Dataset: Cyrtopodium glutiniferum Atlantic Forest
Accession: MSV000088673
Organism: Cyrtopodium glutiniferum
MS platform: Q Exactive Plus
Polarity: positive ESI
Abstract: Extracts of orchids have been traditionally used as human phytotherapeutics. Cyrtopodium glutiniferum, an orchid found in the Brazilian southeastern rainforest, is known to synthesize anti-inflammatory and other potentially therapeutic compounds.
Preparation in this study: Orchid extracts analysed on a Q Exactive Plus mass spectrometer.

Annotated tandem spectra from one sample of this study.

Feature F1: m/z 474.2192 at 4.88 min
85.029|999 [C4H5O2+]; 73.066|679 [C4H9O+]; 127.040|656 [C6H7O3+]; 115.076|536 [C6H11O2+]; 133.086|500 [C6H13O3+]
205.071|328 [C8H13O6+]; 145.050|327 [C6H9O4+]; 97.029|317 [C5H5O2+]; 86.097|281; 70.066|250
69.034|249 [C4H5O+]; 109.029|215 [C6H5O2+]; 163.060|214 [C6H11O5+]; 84.081|185; 72.081|184
107.049|180 [C7H7O+]; 81.034|176 [C5H5O+]; 129.103|98; 325.113|79; 137.059|75
61.029|71 [C2H5O2+]; 187.061|68 [C8H11O5+]
ID: Composition C18H36NO13+; not identified further. Likely class: Fatty Acyls. Confidence 0.99.

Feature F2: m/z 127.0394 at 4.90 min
127.039|999 [C6H7O3+ (precursor)]; 69.034|119 [C4H5O+ (loss of C2H2O2)]; 82.066|103; 81.034|93 [C5H5O+ (loss of CH2O2)]; 109.029|91 [C6H5O2+ (loss of H2O)]
85.029|68 [C4H5O2+ (loss of C2H2O)]; 97.029|39 [C5H5O2+ (loss of CH2O)]; 110.061|36; 99.045|36 [C5H7O2+ (loss of CO)]; 109.048|36
100.076|34; 71.050|22 [C4H7O+ (loss of C2O2)]; 67.019|16 [C4H3O+ (loss of C2H4O2)]; 83.050|16 [C5H7O+ (loss of CO2)]; 53.039|16 [C4H5+ (loss of C2H2O3)]
55.019|15 [C3H3O+ (loss of C3H4O2)]; 82.038|12; 111.045|12; 67.055|11; 83.013|11 [C4H3O2+ (loss of C2H4O)]
109.065|10; 86.061|10
ID: Composition C6H7O3+; not identified further. Possibly formed in the source. Confidence 0.98.

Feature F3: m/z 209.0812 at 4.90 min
191.071|999 [C11H11O3+ (loss of H2O)]; 163.076|758 [C10H11O2+ (loss of CH2O2)]; 131.050|714 [C9H7O+ (loss of C2H6O3)]; 209.080|414 [C11H13O4+ (precursor)]; 103.055|233 [C8H7+ (loss of C3H6O4)]
192.076|150; 164.107|102; 192.102|94; 132.053|86; 164.082|85
121.065|54 [C8H9O+ (loss of C3H4O3)]; 149.060|52 [C9H9O2+ (loss of C2H4O2)]; 177.055|50 [C10H9O3+ (loss of CH4O)]; 83.050|47 [C5H7O+ (loss of C6H6O3)]; 137.061|45 [C8H9O2+ (loss of C3H4O2)]
95.050|40 [C6H7O+ (loss of C5H6O3)]; 124.040|39; 93.070|38; 121.102|37; 148.052|37
107.050|35; 136.076|33
ID: C11H13O4+; most likely C11H12O4 as [M+H]+. No structure assigned. Confidence 0.91.

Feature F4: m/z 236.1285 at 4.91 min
190.123|999 [C12H16NO+ (loss of CH2O2)]; 119.074|364 [C8H9N+•]; 85.029|355 [C4H5O2+ (loss of C9H13NO)]; 236.129|256 [C13H18NO3+ (precursor)]; 191.127|215
172.113|113 [C12H14N+ (loss of CH2O2 + H2O)]; 127.040|84 [C6H7O3+ (loss of C7H11N)]; 97.029|80 [C5H5O2+ (loss of C8H13NO)]; 145.050|78; 178.087|70 [C10H12NO2+ (loss of C3H6O)]
191.083|69; 91.055|67 [C7H7+ (loss of C6H11NO3)]; 120.083|61; 70.066|54 [C4H8N+ (loss of C9H10O3)]; 87.069|51
103.055|48 [C8H7+ (loss of C5H11NO3)]; 69.034|48 [C4H5O+ (loss of C9H13NO2)]; 208.097|46 [C11H14NO3+ (loss of C2H4)]; 131.050|40 [C9H7O+ (loss of C4H11NO2)]; 132.081|40
107.050|38; 61.029|33
ID: C13H18NO3+; most likely C13H17NO3 as [M+H]+. No structure assigned. Confidence 0.97.

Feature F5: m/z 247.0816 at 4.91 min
127.040|999 [C6H7O3+ (loss of C4H8O4)]; 85.029|948 [C4H5O2+ (loss of C6H10O5)]; 109.029|921 [C6H5O2+ (loss of C4H10O5)]; 81.034|842 [C5H5O+ (loss of C5H10O6)]; 97.029|685 [C5H5O2+ (loss of C5H10O5)]
188.092|539; 130.050|531; 72.082|428; 69.034|380 [C4H5O+ (loss of C6H10O6)]; 84.045|327
99.045|308 [C5H7O2+ (loss of C5H8O5)]; 148.061|200; 88.076|198; 102.056|192; 187.061|190 [C8H11O5+ (loss of C2H4O2)]
128.071|178; 71.050|168 [C4H7O+ (loss of C6H8O6)]; 118.087|152; 108.045|133; 170.081|112
247.080|102 [C10H15O7+ (precursor)]; 128.043|93
ID: Composition C10H15O7+; not identified further. Confidence 1.00.

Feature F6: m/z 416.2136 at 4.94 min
85.029|999 [C4H5O2+]; 145.050|600 [C6H9O4+]; 127.039|325 [C6H7O3+]; 86.097|231; 163.060|216 [C6H11O5+]
97.029|184 [C5H5O2+]; 72.082|173; 237.134|169 [C10H21O6+ (loss of C6H13NO5)]; 69.034|96 [C4H5O+]; 91.040|80 [C3H7O3+]
61.029|69 [C2H5O2+]; 84.081|64; 325.114|62; 146.053|60; 70.066|56
86.032|52; 81.034|50 [C5H5O+]; 109.029|50 [C6H5O2+]; 134.097|48; 232.130|45
157.134|43; 107.050|40 [C7H7O+]
ID: Composition C16H34NO11+; not identified further. Confidence 0.99.

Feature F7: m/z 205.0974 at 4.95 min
188.071|999 [C11H10NO2+ (loss of NH3)]; 146.060|922 [C9H8NO+ (loss of C2H5NO)]; 118.066|226 [C8H8N+ (loss of C3H5NO2)]; 144.081|177 [C10H10N+ (loss of CH3NO2)]; 189.074|160
147.064|118; 159.092|112 [C10H11N2+ (loss of CH2O2)]; 132.081|88 [C9H10N+ (loss of C2H3NO2)]; 170.060|69 [C11H8NO+ (loss of H2O + NH3)]; 143.074|34
85.029|34; 119.069|25; 142.066|25 [C10H8N+ (loss of CH5NO2)]; 130.066|24 [C9H8N+ (loss of C2H5NO2)]; 69.034|24
145.085|23; 97.029|18; 74.024|16 [C2H4NO2+ (loss of C9H9N)]; 160.095|16; 160.076|15 [C10H10NO+ (loss of CH3NO)]
115.054|14 [C9H7+ (loss of C2H6N2O2)]; 127.040|14
ID: C11H12N2O2, seen as [M+H]+. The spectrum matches Tryptophan, NC(Cc1c[nH]c2ccccc12)C(=O)O (MSI level 2). Ambiguous: O=C(O)CNCc1c[nH]c2ccccc12 fits too.

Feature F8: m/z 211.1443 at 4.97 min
148.112|999 [C10H14N+ (loss of CH5NO2)]; 175.123|665 [C11H15N2+ (loss of 2 H2O)]; 194.082|256; 86.097|225 [C5H12N+ (loss of C6H7NO2)]; 211.145|187 [C11H19N2O2+ (precursor)]
149.116|174; 98.061|165 [C5H8NO+ (loss of C6H11NO)]; 176.128|147; 84.082|144 [C5H10N+ (loss of C6H9NO2)]; 124.040|128 [C6H6NO2+ (loss of C5H13N)]
194.119|128 [C11H16NO2+ (loss of NH3)]; 114.092|123 [C6H12NO+ (loss of C5H7NO)]; 183.150|102 [C10H19N2O+ (loss of CO)]; 166.087|90 [C9H12NO2+ (loss of C2H7N)]; 137.060|87 [C8H9O2+ (loss of C3H10N2)]
80.050|84 [C5H6N+ (loss of C6H13NO2)]; 152.071|81 [C8H10NO2+ (loss of C3H9N)]; 148.076|73 [C9H10NO+ (loss of C2H9NO)]; 120.081|67 [C8H10N+ (loss of C3H9NO2)]; 110.061|66 [C6H8NO+ (loss of C5H11NO)]
166.123|65 [C10H16NO+ (loss of CH3NO)]; 193.134|62 [C11H17N2O+ (loss of H2O)]
ID: Composition C11H19N2O2+; not identified further. Confidence 1.00.

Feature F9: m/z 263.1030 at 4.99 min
188.071|999 [C11H10NO2+ (loss of C2H5NO2)]; 146.060|784 [C9H8NO+ (loss of C4H7NO3)]; 189.074|187; 118.066|185 [C8H8N+ (loss of C5H7NO4)]; 144.081|179 [C10H10N+ (loss of C3H5NO4)]
132.081|141 [C9H10N+ (loss of C4H5NO4)]; 147.064|105; 217.098|81 [C12H13N2O2+ (loss of CH2O2)]; 263.103|63 [C13H15N2O4+ (precursor)]; 170.060|51 [C11H8NO+ (loss of C2H7NO3)]
205.098|36; 158.084|26; 145.085|25; 143.073|21; 119.069|21
133.084|20; 218.101|19; 107.050|17; 142.065|15; 171.092|14
160.076|14; 86.024|14
ID: C13H15N2O4+; most likely C13H14N2O4 as [M+H]+. No structure assigned. Confidence 0.99.
Candidates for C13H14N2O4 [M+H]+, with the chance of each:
- Konbamidin, O=C(O)CNC(Cc1c[nH]c2ccccc12)C(=O)O: 0.30
- none of these: 0.70

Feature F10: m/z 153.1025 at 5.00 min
153.103|999 [C8H13N2O+ (precursor)]; 135.092|480 [C8H11N2+ (loss of H2O)]; 123.092|442 [C7H11N2+ (loss of CH2O)]; 136.096|71; 124.095|47
122.084|42; 110.084|42; 136.077|35 [C8H10NO+ (loss of NH3)]; 126.055|29; 125.060|29
108.045|27 [C6H6NO+ (loss of C2H7N)]; 108.082|23 [C7H10N+ (loss of CH3NO)]; 122.037|23; 111.045|22; 125.071|18
80.050|17; 94.042|14; 137.060|14; 79.055|13; 93.070|12
112.076|12; 94.066|10
ID: C8H13N2O+; most likely C8H12N2O as [M+H]+. No structure assigned. Confidence 0.94.
Candidates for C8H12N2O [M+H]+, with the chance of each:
- 2-(3,6-dimethylpyrazin-2-yl)ethanol, Cc1cnc(C)c(CCO)n1: 0.30
- 2-(5,6-dimethylpyrazin-2-yl)ethanol, Cc1ncc(CCO)nc1C: 0.07
- Cc1cnc(CCO)c(C)n1 (in silico): 0.06
- none of these: 0.57

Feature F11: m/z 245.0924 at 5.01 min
107.050|999 [C7H7O+ (loss of C6H6N2O2)]; 139.051|918 [C6H7N2O2+ (loss of C7H6O)]; 188.071|840 [C11H10NO2+ (loss of C2H3NO)]; 146.060|417 [C9H8NO+ (loss of C4H5NO2)]; 125.108|134
205.098|125; 108.053|102; 121.040|95 [C6H5N2O+ (loss of C7H8O2)]; 118.066|85 [C8H8N+ (loss of C5H5NO3)]; 144.081|78 [C10H10N+ (loss of C3H3NO3)]
140.055|72; 159.092|63 [C10H11N2+ (loss of C3H2O3)]; 123.045|56 [C7H7O2+ (loss of C6H6N2O)]; 132.081|39; 127.039|35
134.081|28; 170.060|27; 69.034|22; 95.061|22; 113.060|21
110.085|20; 245.091|18 [C13H13N2O3+ (precursor)]
ID: C13H13N2O3+; most likely C13H12N2O3 as [M+H]+. No structure assigned. Confidence 0.99.

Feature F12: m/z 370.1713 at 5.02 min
127.039|999 [C6H7O3+]; 103.040|832 [C4H7O3+]; 85.029|705 [C4H5O2+]; 145.086|700 [C7H13O3+]; 163.060|565 [C6H11O5+]
173.081|536 [C8H13O4+ (loss of C6H15NO6)]; 145.050|513 [C6H9O4+]; 81.071|412 [C6H9+]; 191.092|371 [C8H15O5+ (loss of C6H13NO5)]; 127.076|315 [C7H11O2+]
307.103|287 [C12H19O9+ (loss of C2H9NO)]; 99.045|284 [C5H7O2+]; 97.029|263 [C5H5O2+]; 109.029|154 [C6H5O2+]; 335.132|147
271.081|136; 69.034|122 [C4H5O+]; 70.066|112; 289.092|100 [C12H17O8+ (loss of C2H11NO2)]; 137.060|94 [C8H9O2+]
109.066|88 [C7H9O+]; 101.024|85 [C4H5O3+]
ID: C14H28NO10+; most likely C14H24O10 as [M+NH4]+. No structure assigned. Confidence 0.99.

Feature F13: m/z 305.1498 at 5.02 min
305.150|999 [C16H21N2O4+ (precursor)]; 136.076|558 [C8H10NO+ (loss of C8H11NO3)]; 74.061|393 [C3H8NO+]; 164.071|332 [C9H10NO2+ (loss of C7H11NO2)]; 269.129|317 [C16H17N2O2+ (loss of 2 H2O)]
107.050|308 [C7H7O+ (loss of C9H14N2O3)]; 287.139|241; 259.145|198 [C15H19N2O2+ (loss of CH2O2)]; 241.134|184 [C15H17N2O+ (loss of CH2O2 + H2O)]; 180.102|155 [C10H14NO2+ (loss of C6H7NO2)]
288.136|139; 127.040|101 [C6H7O3+ (loss of C10H14N2O)]; 108.081|86 [C7H10N+ (loss of C9H11NO4)]; 142.086|85 [C7H12NO2+ (loss of C9H9NO2)]; 124.076|75 [C7H10NO+ (loss of C9H11NO3)]
70.066|72 [C4H8N+]; 152.082|59; 270.133|56; 120.082|55 [C8H10N+ (loss of C8H11NO4)]; 226.110|48
260.149|45; 137.060|44 [C8H9O2+ (loss of C8H12N2O2)]
ID: Composition C16H21N2O4+; not identified further. Confidence 0.99.

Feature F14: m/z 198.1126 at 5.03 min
198.113|999 [C10H16NO3+ (precursor)]; 74.097|933 [C4H12N+ (loss of C6H4O3)]; 180.066|825; 84.082|595 [C5H10N+ (loss of C5H6O3)]; 152.071|542 [C8H10NO2+ (loss of C2H6O)]
112.040|477 [C5H6NO2+ (loss of C5H10O)]; 87.045|430 [C4H7O2+ (loss of C6H9NO)]; 69.034|374 [C4H5O+ (loss of C6H11NO2)]; 100.076|308 [C5H10NO+ (loss of C5H6O2)]; 163.087|264
171.093|191; 181.098|187; 181.069|161; 99.045|158 [C5H7O2+ (loss of C5H9NO)]; 110.061|151 [C6H8NO+ (loss of C4H8O2)]
121.076|150; 135.092|127; 170.082|126 [C8H12NO3+ (loss of C2H4)]; 138.092|111 [C8H12NO+ (loss of C2H4O2)]; 152.107|93 [C9H14NO+ (loss of CH2O2)]
180.100|89; 135.081|85 [C9H11O+ (loss of CH5NO2)]
ID: Composition C10H16NO3+; not identified further. Confidence 0.99.

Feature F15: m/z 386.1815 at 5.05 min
107.050|999 [C7H7O+]; 220.097|829 [C12H14NO3+ (loss of C6H14O5)]; 72.082|369 [C4H10N+]; 70.066|339 [C4H8N+]; 238.108|201 [C12H16NO4+ (loss of C6H12O4)]
234.113|198 [C13H16NO3+ (loss of C5H12O5)]; 86.097|182 [C5H12N+]; 245.129|174; 163.113|161 [C11H15O+]; 386.186|145 [C18H28NO8+ (precursor)]
192.066|139 [C10H10NO3+ (loss of C8H18O5)]; 202.087|126 [C12H12NO2+ (loss of C6H16O6)]; 262.130|124 [C11H20NO6+ (loss of C7H8O2)]; 177.056|121 [C10H9O3+]; 85.029|110 [C4H5O2+]
84.082|107 [C5H10N+]; 252.124|92 [C13H18NO4+ (loss of C5H10O4)]; 161.061|92 [C10H9O2+]; 207.139|82 [C13H19O2+ (loss of C5H9NO6)]; 97.029|79 [C5H5O2+]
123.045|52 [C7H7O2+]; 116.071|51 [C5H10NO2+]
ID: Composition C18H28NO8+; not identified further. Confidence 0.95.

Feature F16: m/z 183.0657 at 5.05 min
137.060|999 [C8H9O2+ (loss of CH2O2)]; 81.071|193 [C6H9+ (loss of C3H2O4)]; 138.092|145; 109.065|127 [C7H9O+ (loss of C2H2O3)]; 138.064|125
166.087|115; 95.050|95 [C6H7O+ (loss of C3H4O3)]; 165.103|91; 148.076|80; 123.081|73
123.045|71 [C7H7O2+ (loss of C2H4O2)]; 183.066|67 [C9H11O4+ (precursor)]; 120.082|60; 126.092|60; 108.082|59
137.096|54; 55.019|48 [C3H3O+ (loss of C6H8O3)]; 67.055|46 [C5H7+ (loss of C4H4O4)]; 79.055|42 [C6H7+ (loss of C3H4O4)]; 125.060|42 [C7H9O2+ (loss of C2H2O2)]
91.055|41 [C7H7+ (loss of C2H4O4)]; 83.050|39
ID: C9H11O4+; most likely C9H10O4 as [M+H]+. No structure assigned. Confidence 0.97.

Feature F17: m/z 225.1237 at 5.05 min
207.113|999 [C11H15N2O2+ (loss of H2O)]; 161.108|701 [C10H13N2+ (loss of CH2O2 + H2O)]; 163.112|247; 225.124|247 [C11H17N2O3+ (precursor)]; 208.117|168
125.060|142 [C7H9O2+ (loss of C4H8N2O)]; 162.111|103; 137.060|70 [C8H9O2+ (loss of C3H8N2O)]; 151.076|64 [C9H11O2+ (loss of C2H6N2O)]; 83.050|51 [C5H7O+ (loss of C6H10N2O2)]
164.116|39; 208.097|38; 181.123|36; 123.081|32; 91.055|29
140.071|28; 97.066|28; 180.065|28; 207.066|27; 95.050|25
193.050|25; 165.055|23
ID: C11H17N2O3+; most likely C11H16N2O3 as [M+H]+. No structure assigned. Confidence 0.87.

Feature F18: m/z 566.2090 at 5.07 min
245.066|999 [C10H13O7+]; 107.050|664 [C7H7O+]; 101.024|619 [C4H5O3+]; 127.039|438 [C6H7O3+]; 188.071|377 [C11H10NO2+]
85.029|360 [C4H5O2+]; 69.034|229 [C4H5O+]; 119.034|225 [C4H7O4+]; 145.050|222 [C6H9O4+]; 97.029|178 [C5H5O2+]
70.066|172; 146.060|167; 205.097|154; 263.077|141 [C10H15O8+]; 109.029|132 [C6H5O2+]
246.069|87; 189.075|61; 245.043|59; 73.029|53 [C3H5O2+]; 81.034|51 [C5H5O+]
99.044|44 [C5H7O2+]; 532.904|43
ID: Composition C23H36NO15+; not identified further. Likely class: Saccharolipids. Confidence 1.00.

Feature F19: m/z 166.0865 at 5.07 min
120.081|999 [C8H10N+ (loss of CH2O2)]; 111.045|924 [C6H7O2+ (loss of C3H5N)]; 93.071|740 [C7H9+ (loss of C2H3NO2)]; 166.086|711 [C9H12NO2+ (precursor)]; 121.065|628 [C8H9O+ (loss of CH3NO)]
107.086|461 [C8H11+ (loss of CHNO2)]; 139.076|460 [C8H11O2+ (loss of HCN)]; 111.081|357 [C7H11O+ (loss of C2HNO)]; 138.092|356 [C8H12NO+ (loss of CO)]; 149.071|338
84.960|320; 79.055|311 [C6H7+ (loss of C3H5NO2)]; 123.045|307 [C7H7O2+ (loss of C2H5N)]; 149.060|284 [C9H9O2+ (loss of NH3)]; 148.076|282 [C9H10NO+ (loss of H2O)]
95.086|278 [C7H11+ (loss of C2HNO2)]; 150.055|261 [C8H8NO2+ (loss of CH4)]; 91.055|247 [C7H7+ (loss of C2H5NO2)]; 121.076|232; 121.102|229
107.050|226 [C7H7O+ (loss of C2H5NO)]; 120.981|222
ID: Composition C9H12NO2+; not identified further. Confidence 0.98.

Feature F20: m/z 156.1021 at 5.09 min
95.086|999 [C7H11+ (loss of CH3NO2)]; 111.081|557 [C7H11O+ (loss of CH3NO)]; 156.102|420 [C8H14NO2+ (precursor)]; 93.071|396 [C7H9+ (loss of CH5NO2)]; 138.092|319 [C8H12NO+ (loss of H2O)]
139.076|284 [C8H11O2+ (loss of NH3)]; 110.097|220 [C7H12N+ (loss of CH2O2)]; 67.055|216 [C5H7+ (loss of C3H7NO2)]; 97.066|206 [C6H9O+ (loss of C2H5NO)]; 110.072|175
139.087|123; 69.071|100 [C5H9+ (loss of C3H5NO2)]; 97.029|90 [C5H5O2+ (loss of C3H9N)]; 57.034|88 [C3H5O+ (loss of C5H9NO)]; 111.045|79 [C6H7O2+ (loss of C2H7N)]
114.092|73 [C6H12NO+ (loss of C2H2O)]; 128.108|73 [C7H14NO+ (loss of CO)]; 86.097|72 [C5H12N+ (loss of C3H2O2)]; 83.050|67 [C5H7O+ (loss of C3H7NO)]; 110.061|65 [C6H8NO+ (loss of C2H6O)]
138.055|63; 86.061|56 [C4H8NO+ (loss of C4H6O)]
ID: Composition C8H14NO2+; not identified further. Confidence 0.96.

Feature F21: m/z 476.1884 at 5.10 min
138.055|999 [C7H8NO2+]; 148.061|402 [C5H10NO4+]; 329.135|394; 144.066|241 [C6H10NO3+]; 126.055|212 [C6H8NO2+]
291.119|180 [C11H19N2O7+ (loss of C8H11NO4)]; 186.077|167 [C8H12NO4+]; 301.140|156 [C13H21N2O6+ (loss of C6H9NO5)]; 168.066|156 [C8H10NO3+]; 84.045|133 [C4H6NO+]
96.045|100 [C5H6NO+]; 116.071|99 [C5H10NO2+]; 130.050|94 [C5H8NO3+]; 102.056|87 [C4H8NO2+]; 476.188|78 [C19H30N3O11+ (precursor)]
139.059|72; 98.061|72 [C5H8NO+]; 330.138|70; 109.029|39; 273.109|24
302.143|23; 127.040|23
ID: (anNAM)-Ae, CC(=O)NC1C2OCC(O2)C(O)C1OC(C)C(=O)NC(C)C(=O)NC(CCC(=O)O)C(=O)O or a close isomer (C19H29N3O11, [M+H]+). Likely class: Carboxylic acids and derivatives. Confidence 0.94.
Candidates, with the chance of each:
- (anNAM)-Ae, CC(=O)NC1C2OCC(O2)C(O)C1OC(C)C(=O)NC(C)C(=O)NC(CCC(=O)O)C(=O)O as [M+H]+: 0.28
- CC(=O)NC1C(O)OC(CO)C(O)C1OC(C)C(=O)NC(C)C(=O)NC(CCC(=O)O)C(=O)O as [M+H-H2O]+: 0.16
- none of these: 0.56

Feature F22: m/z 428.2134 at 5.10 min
85.029|999 [C4H5O2+]; 145.050|541 [C6H9O4+]; 163.061|329 [C6H11O5+]; 127.039|311 [C6H7O3+]; 325.114|271 [C12H21O10+ (loss of C5H13NO)]
69.071|202 [C5H9+]; 97.029|200 [C5H5O2+]; 69.034|108 [C4H5O+]; 84.082|106; 109.029|67 [C6H5O2+]
91.040|62 [C3H7O3+]; 231.123|59 [C11H19O5+ (loss of C6H15NO6)]; 61.029|53 [C2H5O2+]; 99.045|47 [C5H7O2+]; 326.117|44
81.034|43 [C5H5O+]; 146.053|40; 86.032|38; 213.112|37; 289.094|27
87.045|26; 73.029|24
ID: C17H34NO11+; most likely C17H30O11 as [M+NH4]+. No structure assigned. Confidence 0.98.
Candidates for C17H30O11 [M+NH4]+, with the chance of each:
- CC(C)=CCOC1OC(COC2OC(CO)C(O)C(O)C2O)C(O)C(O)C1O: 0.35
- Lentztrehalose B, CC(C)=CCOC1C(CO)OC(OC2OC(CO)C(O)C(O)C2O)C(O)C1O: 0.03
- none of these: 0.62

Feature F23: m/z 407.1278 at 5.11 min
195.044|999 [C5H11N2O4S+]; 107.050|778 [C7H7O+]; 130.050|721 [C5H8NO3+]; 301.086|356 [C12H17N2O5S+ (loss of C7H6O)]; 178.017|324 [C5H8NO4S+]
177.033|238 [C5H9N2O3S+]; 92.017|227 [C2H6NOS+]; 142.066|120 [C10H8N+]; 112.040|90 [C5H6NO2+]; 160.076|73 [C10H10NO+]
407.128|69 [C19H23N2O6S+ (precursor)]; 145.061|68 [C5H9N2O3+]; 104.053|63 [C4H10NS+]; 302.089|60; 108.053|54
196.046|48; 74.007|47 [C2H4NS+]; 131.054|46; 72.082|41 [C4H10N+]; 121.040|33
84.045|33; 70.066|31
ID: C19H23N2O6S+; most likely C19H22N2O6S as [M+H]+. No structure assigned. Likely class: Carboxylic acids and derivatives. Confidence 0.94.

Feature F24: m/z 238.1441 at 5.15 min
107.050|999 [C7H7O+ (loss of C6H13NO2)]; 86.097|530 [C5H12N+ (loss of C8H8O3)]; 132.102|435 [C6H14NO2+ (loss of C7H6O)]; 89.060|98; 108.053|94
133.106|39; 87.100|38; 133.086|36; 220.098|25; 69.071|20
192.102|18; 87.045|14; 120.081|13; 167.090|13; 121.085|12
70.066|10
ID: C13H20NO3+; most likely C13H19NO3 as [M+H]+. No structure assigned. Likely class: Carboxylic acids and derivatives. Confidence 0.99.

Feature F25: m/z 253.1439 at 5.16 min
81.071|999 [C6H9+ (loss of C8H12O4)]; 109.065|965 [C7H9O+ (loss of C7H12O3)]; 208.043|633; 253.144|220 [C14H21O4+ (precursor)]; 79.055|168 [C6H7+ (loss of C8H14O4)]
101.060|121 [C5H9O2+ (loss of C9H12O2)]; 111.045|101 [C6H7O2+ (loss of C8H14O2)]; 110.069|96; 235.133|93 [C14H19O3+ (loss of H2O)]; 83.050|87 [C5H7O+ (loss of C9H14O3)]
82.074|87; 91.055|84 [C7H7+ (loss of C7H14O4)]; 81.034|84 [C5H5O+ (loss of C9H16O3)]; 85.029|80 [C4H5O2+ (loss of C10H16O2)]; 129.055|77 [C6H9O3+ (loss of C8H12O)]
105.070|74 [C8H9+ (loss of C6H12O4)]; 208.097|71; 119.086|68 [C9H11+ (loss of C5H10O4)]; 190.033|64; 69.034|64 [C4H5O+ (loss of C10H16O3)]
236.092|63; 123.081|62 [C8H11O+ (loss of C6H10O3)]
ID: Composition C14H21O4+; not identified further. Confidence 1.00.
